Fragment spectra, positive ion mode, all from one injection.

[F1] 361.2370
strong (>30%): 361.2358 [C22H33O4+ (precursor)]
medium (5-30%): 69.0700 [C5H9+] 93.0697 [C7H9+] 95.0856 [C7H11+] 107.0855 [C8H11+] 109.0649 [C7H9O+] 119.0855 [C9H11+] 121.1009 [C9H13+] 123.0800 [C8H11O+] 127.1117 [C8H15O+] 149.0955 [C10H13O+] 159.1164 [C12H15+] 163.1116 [C11H15O+] 343.2254
Annotation: The ion is C22H33O4+. (p = 0.99). RT = 315 s

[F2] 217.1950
strong (>30%): 133.1011 [C10H13+ loss of C6H12] 217.1950 [C16H25+ (precursor)]
medium (5-30%): 81.0700 [C6H9+] 91.0541 [C7H7+] 93.0699 [C7H9+] 95.0855 [C7H11+] 105.0698 [C8H9+] 107.0855 [C8H11+] 109.1009 [C8H13+] 119.0855 [C9H11+ loss of C7H14] 121.1012 [C9H13+ loss of C7H12] 135.1165 [C10H15+ loss of C6H10] 147.1168 [C11H15+ loss of C5H10] 161.1320 [C12H17+ loss of C4H8]
Annotation: The ion is C16H25+. (p = 1.00). RT = 373 s

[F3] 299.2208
strong (>30%): 71.0858 [C5H11+] 81.0700 [C6H9+] 95.0855 [C7H11+] 99.0804 [C6H11O+] 109.1012 [C8H13+] 299.2238 [C17H31O4+ (precursor)]
medium (5-30%): 57.0339 [C3H5O+] 67.0546 [C5H7+] 83.0857 [C6H11+] 97.1011 [C7H13+] 123.1166 [C9H15+] 133.1007 [C10H13+] 189.1637 243.1951 [C14H27O3+ loss of C3H4O]
Annotation: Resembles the [M+H-H2O]+ spectrum of MG 12:0 (m/z 257.2111); the precursor differs by +C2H2O. That gives C17H31O4+. Treat the relationship as a lead only. RT = 316 s

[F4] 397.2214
strong (>30%): 97.1011 [C7H13+] 125.0960 [C8H13O+] 189.1120 [C9H17O4+] 227.1275 [C12H19O4+] 397.2196 [C21H33O7+ (precursor)]
medium (5-30%): 55.0548 [C4H7+] 67.0545 [C5H7+] 81.0699 [C6H9+] 83.0856 [C6H11+] 107.0854 [C8H11+] 109.1011 [C8H13+] 153.0912 [C9H13O2+] 171.1015 [C9H15O3+] 245.1380 [C12H21O5+]
Annotation: Tentative composition C21H33O7+. Another ion of the same compound would help confirm this. (p = 0.81). RT = 324 s

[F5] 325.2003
strong (>30%): 95.0855 [C7H11+] 109.1011 [C8H13+] 155.1065 [C9H15O2+]
medium (5-30%): 55.0547 [C4H7+] 67.0545 [C5H7+] 81.0700 [C6H9+] 93.0699 [C7H9+] 97.1011 [C7H13+] 119.0855 [C9H11+] 125.0959 [C8H13O+] 137.0960 [C9H13O+] 171.1016 [C9H15O3+] 189.1118 [C9H17O4+] 325.1987 [C18H29O5+ (precursor)]
Annotation: Tentative composition C18H29O5+. (p = 0.59). RT = 345 s

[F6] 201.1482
strong (>30%): 57.0703 [C4H9+] 201.1481 [C11H21O3+ (precursor)]
medium (5-30%): 57.0339 [C3H5O+] 67.0545 [C5H7+] 89.0598 109.1011 [C8H13+ loss of C3H8O3] 127.1115 [C8H15O+ loss of C3H6O2] 131.0851 [C10H11+ loss of CH10O3] 145.1012 145.1218 [C8H17O2+ loss of C3H4O] 159.1169
weak (<5%): 81.0701 103.0754 173.1331
Annotation: The ion is C11H21O3+. (p = 1.00). RT = 341 s

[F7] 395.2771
strong (>30%): 395.2812 [C23H39O5+ (precursor)]
medium (5-30%): 81.0699 [C6H9+] 93.0698 [C7H9+] 95.0857 [C7H11+] 107.0856 [C8H11+] 109.1012 [C8H13+]
weak (<5%): 57.0704 [C4H9+] 67.0544 [C5H7+] 69.0703 [C5H9+] 99.0805 [C6H11O+] 121.1014 [C9H13+] 149.0962 [C10H13O+] 163.1114 [C11H15O+] 189.1265 [C13H17O+]
Annotation: Level 4: C23H39O5+. RT = 364 s

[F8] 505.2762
strong (>30%): 317.1719 [C17H26NaO4+] 505.2745 [C26H42NaO8+ (precursor)]
medium (5-30%): 81.0700 [C6H9+] 107.0857 [C8H11+] 109.0646 [C7H9O+] 123.0801 [C8H11O+] 125.0960 [C8H13O+] 127.1113 [C8H15O+] 149.0965 [C10H13O+] 318.1746
weak (<5%): 95.0852 [C7H11+] 109.1009 [C8H13+] 147.1169 [C11H15+] 193.1595 [C13H21O+]
Annotation: C26H42NaO8+; most likely C26H42O8 as [M+Na]+. No structure assigned. (p = 0.94). RT = 329 s

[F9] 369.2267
strong (>30%): 57.0703 [C4H9+] 81.0700 [C6H9+] 95.0854 [C7H11+] 123.0803 [C8H11O+] 369.2254 [C20H33O6+ (precursor)]
medium (5-30%): 67.0546 [C5H7+] 79.0544 [C6H7+] 97.1011 [C7H13+] 105.0697 [C8H9+] 125.0960 [C8H13O+] 127.1116 [C8H15O+] 141.0910 [C8H13O2+] 187.0964 [C9H15O4+] 189.1117 [C9H17O4+]
Annotation: Tentative composition C20H33O6+. (p = 0.77). RT = 348 s

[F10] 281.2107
strong (>30%): 71.0858 [C5H11+] 151.1116 [C10H15O+] 263.2003 [C17H27O2+ loss of H2O] 281.2105 [C17H29O3+ (precursor)]
medium (5-30%): 67.0545 [C5H7+] 79.0543 [C6H7+] 81.0699 [C6H9+] 93.0698 [C7H9+] 95.0490 [C6H7O+] 95.0855 [C7H11+] 99.0803 [C6H11O+] 107.0854 [C8H11+] 109.1012 [C8H13+] 137.0960 [C9H13O+]
Annotation: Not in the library, but it fragments like FA 18:3;O offset by -14.0157 = -CH2. Ion C17H29O3+, neutral C17H28O3. Most simply one CH2 fewer (demethylated form or lower homolog), position undetermined. Treat the relationship as a lead only. RT = 338 s

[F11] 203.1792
strong (>30%): 133.1011 [C10H13+ loss of C5H10] 203.1794 [C15H23+ (precursor)]
medium (5-30%): 81.0700 [C6H9+] 91.0542 [C7H7+] 93.0697 [C7H9+] 95.0854 [C7H11+] 105.0700 [C8H9+ loss of C7H14] 107.0855 [C8H11+ loss of C7H12] 109.1011 [C8H13+ loss of C7H10] 119.0855 [C9H11+ loss of C6H12] 121.1012 [C9H13+ loss of C6H10] 145.1011 [C11H13+ loss of C4H10] 147.1168 [C11H15+ loss of C4H8] 161.1325 [C12H17+ loss of C3H6]
Annotation: The ion is C15H23+. (p = 1.00). RT = 360 s

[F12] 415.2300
strong (>30%): 97.1011 [C7H13+] 125.0959 [C8H13O+] 189.1121 [C9H17O4+]
medium (5-30%): 55.0546 [C4H7+] 67.0545 [C5H7+] 69.0701 [C5H9+] 81.0700 [C6H9+] 83.0856 [C6H11+] 107.0853 [C8H11+] 119.0851 [C9H11+] 135.0805 [C9H11O+] 153.0916 [C9H13O2+] 227.1274 [C12H19O4+] 415.2361 [C21H35O8+ (precursor)]
Annotation: The ion is C21H35O8+. (p = 0.94). RT = 354 s

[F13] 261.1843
strong (>30%): 121.1011 [C9H13+] 133.1014 [C10H13+] 175.1117 [C12H15O+ loss of C5H10O] 243.2100 261.1850 [C17H25O2+ (precursor)]
medium (5-30%): 81.0699 [C6H9+] 93.0700 [C7H9+] 95.0854 [C7H11+] 105.0697 [C8H9+] 131.0854 [C10H11+] 145.1011 [C11H13+] 147.1169 [C11H15+] 159.1169 [C12H15+] 173.1325 [C13H17+ loss of C4H8O2]
Annotation: The ion is C17H25O2+. (p = 1.00). RT = 326 s

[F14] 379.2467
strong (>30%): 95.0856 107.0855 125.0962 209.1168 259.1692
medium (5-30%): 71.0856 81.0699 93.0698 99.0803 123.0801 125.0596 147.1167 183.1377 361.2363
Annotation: No annotation. RT = 315 s

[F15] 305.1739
strong (>30%): 57.0703 [C4H9+] 67.0545 [C5H7+] 79.0543 [C6H7+] 85.0647 [C5H9O+] 93.0699 [C7H9+] 107.0854 [C8H11+] 135.0800 [C9H11O+] 153.0905 [C9H13O2+] 161.0594 [C10H9O2+] 221.1169 [C13H17O3+ loss of C5H8O] 259.1682 [C17H23O2+ loss of CH2O2] 287.1641 [C18H23O3+ loss of H2O] 305.1738 [C18H25O4+ (precursor)]
medium (5-30%): 179.0701 [C10H11O3+]
Annotation: Tentative composition C18H25O4+. (p = 0.78). RT = 335 s

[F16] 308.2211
strong (>30%): 164.1070 [C10H14NO+] 192.1380 [C12H18NO+] 290.2110 [C18H28NO2+ loss of H2O]
medium (5-30%): 67.0545 [C5H7+] 71.0858 [C5H11+] 79.0543 [C6H7+] 81.0699 [C6H9+] 93.0697 [C7H9+] 95.0853 [C7H11+] 97.1012 [C7H13+] 99.0802 [C6H11O+] 107.0854 [C8H11+] 125.0959 [C8H13O+] 308.2237 [C18H30NO3+ (precursor)]
Annotation: The ion is C18H30NO3+. (p = 0.99). RT = 367 s

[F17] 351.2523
strong (>30%): 81.0701 [C6H9+] 93.0699 [C7H9+] 95.0854 [C7H11+] 105.0698 [C8H9+] 107.0852 [C8H11+] 121.1010 [C9H13+] 133.1011 [C10H13+] 145.1012 [C11H13+] 147.1167 [C11H15+] 161.1324 [C12H17+] 229.0747 241.1952 [C18H25+] 259.2052 [C18H27O+ loss of C3H8O3] 351.2531 [C21H35O4+ (precursor)]
Annotation: The ion is C21H35O4+. (p = 1.00). RT = 337 s

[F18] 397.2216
strong (>30%): 97.1011 [C7H13+] 107.0854 [C8H11+] 125.0960 [C8H13O+] 189.1119 [C9H17O4+] 227.1279 [C12H19O4+] 397.2214 [C21H33O7+ (precursor)]
medium (5-30%): 55.0547 [C4H7+] 67.0545 [C5H7+] 81.0699 [C6H9+] 83.0856 [C6H11+] 93.0697 [C7H9+] 109.1013 [C8H13+] 153.0911 [C9H13O2+] 171.1013 [C9H15O3+]
Annotation: Tentative composition C21H33O7+. Another ion of the same compound would help confirm this. (p = 0.86). RT = 361 s

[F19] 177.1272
strong (>30%): 177.1272 [C12H17O+ (precursor)]
medium (5-30%): 91.0541 [C7H7+ loss of C5H10O] 93.0697 [C7H9+ loss of C5H8O] 105.0699 [C8H9+ loss of C4H8O] 107.0853 [C8H11+ loss of C4H6O] 121.0646 [C8H9O+ loss of C4H8] 121.1011 [C9H13+ loss of C3H4O] 131.0854 [C10H11+ loss of C2H6O] 133.1010 [C10H13+ loss of C2H4O] 135.0802 [C9H11O+ loss of C3H6] 135.1169 [C10H15+ loss of C2H2O] 145.0282 149.1326 [C11H17+ loss of CO] 159.1167 [C12H15+ loss of H2O]
Annotation: The ion is C12H17O+. (p = 1.00). RT = 343 s

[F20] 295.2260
strong (>30%): 57.0703 [C4H9+] 67.0545 [C5H7+] 81.0699 [C6H9+] 93.0698 [C7H9+] 95.0854 [C7H11+] 179.1427 [C12H19O+] 277.2157 [C18H29O2+ loss of H2O] 295.2260 [C18H31O3+ (precursor)]
medium (5-30%): 69.0701 [C5H9+] 83.0855 [C6H11+] 95.0491 [C6H7O+] 107.0854 [C8H11+] 109.1011 [C8H13+] 121.1010 [C9H13+]
Annotation: C18H31O3+; most likely C18H30O3 as [M+H]+. No structure assigned. (p = 0.88). RT = 341 s

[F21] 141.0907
strong (>30%): 67.0545 [C5H7+ loss of C3H6O2] 67.9352 81.0700 [C6H9+ loss of C2H4O2] 95.0855 [C7H11+ loss of CH2O2] 97.0647 [C6H9O+ loss of C2H4O] 113.9637 118.9674 141.0908 [C8H13O2+ (precursor)]
medium (5-30%): 57.0703 [C4H9+ loss of C4H4O2] 72.9373 74.0965 85.0284 [C4H5O2+ loss of C4H8] 123.0805 [C8H11O+ loss of H2O] 126.9716
Annotation: The ion is C8H13O2+. (p = 1.00). RT = 341 s.
Possible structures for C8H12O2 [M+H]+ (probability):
  Vinylcyclohexene dioxide, C1CC2OC2CC1C1CO1 (0.25)
  other (0.75)

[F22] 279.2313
strong (>30%): 67.0545 [C5H7+] 69.0701 [C5H9+] 81.0700 [C6H9+] 93.0698 [C7H9+] 95.0854 [C7H11+] 107.0854 [C8H11+] 109.0648 [C7H9O+] 109.1011 [C8H13+] 121.1009 [C9H13+] 123.0803 [C8H11O+] 133.1010 [C10H13+] 163.1115 [C11H15O+] 279.2311 [C18H31O2+ (precursor)]
medium (5-30%): 135.1168 [C10H15+]
Annotation: The ion is C18H31O2+. (p = 1.00). RT = 311 s

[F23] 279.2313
strong (>30%): 67.0545 [C5H7+] 81.0700 [C6H9+] 93.0698 [C7H9+] 95.0854 [C7H11+] 107.0854 [C8H11+] 109.1011 [C8H13+] 121.1012 [C9H13+] 279.2311 [C18H31O2+ (precursor)]
medium (5-30%): 69.0701 [C5H9+] 71.0859 [C5H11+] 123.1167 [C9H15+] 131.0853 [C10H11+] 135.0803 [C9H11O+] 149.0960 [C10H13O+]
Annotation: The ion is C18H31O2+. Class: Fatty Acyls. (p = 1.00). RT = 378 s

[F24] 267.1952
strong (>30%): 57.0704 [C4H9+] 85.0649 [C5H9O+] 95.0856 [C7H11+] 123.0807 [C8H11O+] 137.0961 [C9H13O+] 249.1848 [C16H25O2+ loss of H2O] 267.1947 [C16H27O3+ (precursor)]
medium (5-30%): 67.0546 [C5H7+] 81.0336 [C5H5O+] 81.0700 [C6H9+] 93.0699 [C7H9+] 95.0492 [C6H7O+] 107.0855 [C8H11+] 209.1176
Annotation: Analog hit: FA 18:3;O2 | [M+H-H2O]+ | delta -26.0157 | -C2H2. Ion formula C16H27O3+. The formula is firmer than the structure. RT = 315 s

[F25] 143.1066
strong (>30%): 55.0548 [C4H7+ loss of C4H8O2] 71.0494 [C4H7O+ loss of C4H8O] 84.9597 85.0648 [C5H9O+ loss of C3H6O] 97.1011 [C7H13+ loss of CH2O2] 107.0854 [C8H11+ loss of 2 H2O] 125.0960 [C8H13O+ loss of H2O] 128.0619
medium (5-30%): 69.0702 [C5H9+ loss of C3H6O2] 81.0699 [C6H9+ loss of C2H6O2] 83.0491 [C5H7O+ loss of C3H8O] 83.0856 [C6H11+ loss of C2H4O2] 102.9703 143.1067 [C8H15O2+ (precursor)]
Annotation: The ion is C8H15O2+. (p = 1.00). RT = 307 s

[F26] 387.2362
strong (>30%): 55.0547 [C4H7+] 97.1011 [C7H13+] 125.0960 [C8H13O+] 189.1119 [C9H17O4+]
medium (5-30%): 67.0547 [C5H7+] 69.0701 [C5H9+] 79.0543 [C6H7+] 81.0699 [C6H9+] 83.0856 [C6H11+] 107.0855 [C8H11+] 135.0804 [C9H11O+] 143.1061 [C8H15O2+] 153.0909 [C9H13O2+] 171.1016 [C9H15O3+]
Annotation: The ion is C20H35O7+. (p = 1.00). RT = 337 s

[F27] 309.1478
strong (>30%): 107.0490 [C7H7O+] 133.0646 [C9H9O+] 137.0596 [C8H9O2+] 161.0597 [C10H9O2+] 162.0675 [C10H10O2+•] 235.0750 [C16H11O2+ loss of C4H10O] 309.1465 [C20H21O3+ (precursor)]
medium (5-30%): 105.0697 [C8H9+] 147.0440 [C9H7O2+] 147.0803 [C10H11O+] 185.0959 [C13H13O+] 229.0859 [C14H13O3+ loss of C6H8] 267.1014 [C17H15O3+ loss of C3H6] 277.1213 [C19H17O2+ loss of CH4O]
Annotation: The ion is C20H21O3+. (p = 0.98). RT = 308 s

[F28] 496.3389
strong (>30%): 104.1069 [C5H14NO+] 184.0732 [C5H15NO4P+]
medium (5-30%): 86.0965 [C5H12N+] 124.9998 [C2H6O4P+] 496.3389 [C24H51NO7P+ (precursor)]
weak (<5%): 60.0812 [C3H10N+] 95.0854 185.0764 478.3279
Annotation: [M+H]+ of LPC 16:0, C24H50NO7P (rule-based lipid annotation). RT = 372 s

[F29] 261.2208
strong (>30%): 243.2102 [C18H27+ loss of H2O] 261.2213 [C18H29O+ (precursor)]
medium (5-30%): 81.0699 [C6H9+] 93.0700 [C7H9+] 107.0855 [C8H11+] 119.0855 [C9H11+] 121.1011 [C9H13+] 131.0853 [C10H11+] 133.1008 [C10H13+] 145.1013 [C11H13+] 149.0964 [C10H13O+] 159.1174 [C12H15+] 161.1324 [C12H17+] 173.1324 [C13H17+ loss of C5H12O]
Annotation: The ion is C18H29O+. (p = 1.00). RT = 379 s

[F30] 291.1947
strong (>30%): 81.0700 [C6H9+] 193.1222 [C12H17O2+ loss of C6H10O] 291.1945 [C18H27O3+ (precursor)]
medium (5-30%): 67.0545 [C5H7+] 71.0858 [C5H11+] 93.0699 [C7H9+] 95.0855 [C7H11+] 107.0855 [C8H11+] 119.0854 [C9H11+] 121.1009 [C9H13+] 131.0855 [C10H11+] 145.1008 [C11H13+] 151.0753 273.1851 [C18H25O2+ loss of H2O]
Annotation: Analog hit: FA 18:3;O | [M+H-H2O]+ | delta +13.9793 | +O -H2. That gives C18H27O3+. The link is tentative. RT = 371 s

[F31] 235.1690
strong (>30%): 235.1691 [C15H23O2+ (precursor)]
medium (5-30%): 57.0703 [C4H9+] 81.0699 [C6H9+] 95.0853 [C7H11+] 133.1008 [C10H13+] 147.1167 [C11H15+ loss of C4H8O2] 179.1065 [C11H15O2+ loss of C4H8] 217.1938
weak (<5%): 67.0545 [C5H7+] 93.0698 [C7H9+] 109.0287 [C6H5O2+] 109.1011 [C8H13+] 119.0853 [C9H11+] 121.1009 [C9H13+]
Annotation: C15H23O2+; most likely C15H22O2 as [M+H]+. No structure assigned. (p = 0.97). RT = 380 s.
Possible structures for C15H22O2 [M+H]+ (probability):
  3,5-Ditert-butyl-4-hydroxybenzaldehyde, CC(C)(C)c1cc(C=O)cc(C(C)(C)C)c1O (0.22)
  3,5-Di-tert-butylsalicylaldehyde, CC(C)(C)c1cc(C=O)c(O)c(C(C)(C)C)c1 (0.13)
  3,5-Di-tert-butylbenzoic acid, CC(C)(C)c1cc(C(=O)O)cc(C(C)(C)C)c1 (0.04)
  other (0.61)

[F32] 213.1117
strong (>30%): 83.0856 [C6H11+] 111.0804 [C7H11O+] 175.0964 [C8H15O4+ loss of C3H2] 213.1118 [C11H17O4+ (precursor)]
medium (5-30%): 55.0547 [C4H7+] 69.0701 [C5H9+] 79.0543 [C6H7+] 93.0699 [C7H9+] 95.0855 [C7H11+] 121.0646 [C8H9O+ loss of C3H8O3] 129.0908 [C7H13O2+ loss of C4H4O2] 139.0752 [C8H11O2+ loss of C3H6O2] 157.0861 [C8H13O3+ loss of C3H4O]
weak (<5%): 67.0544 [C5H7+]
Annotation: The ion is C11H17O4+. (p = 0.99). RT = 323 s.
Possible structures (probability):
  8-oxo-8-prop-2-ynoxyoctanoic acid, C#CCOC(=O)CCCCCCC(=O)O as [M+H]+ (0.26)
  8-(oxiran-2-ylmethoxy)-8-oxooctanoic acid, O=C(O)CCCCCCC(=O)OCC1CO1 as [M+H-H2O]+ (0.12)
  other (0.62)

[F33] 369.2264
strong (>30%): 97.1012 [C7H13+] 125.0961 [C8H13O+] 153.0909 [C9H13O2+] 189.1120 [C9H17O4+] 369.2273 [C20H33O6+ (precursor)]
medium (5-30%): 55.0547 [C4H7+] 67.0546 [C5H7+] 79.0545 [C6H7+] 81.0700 [C6H9+] 83.0856 [C6H11+] 95.0858 [C7H11+] 107.0855 [C8H11+] 109.1011 [C8H13+] 171.1022 [C9H15O3+]
Annotation: The ion is C20H33O6+. (p = 0.98). RT = 317 s

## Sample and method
Organism: Homo sapiens
Instrument: Q Exactive
Sample metadata: material: stool; extract: ethanol-water (9:1); treatment: sleep restriction/sleep loss; time: visit 2; method: C18 reverse phase, positive mode, Q Exactive
Title: ONR Primary - Stool
Tags: metabolomics, GNPS, Humans, Sleep
MassIVE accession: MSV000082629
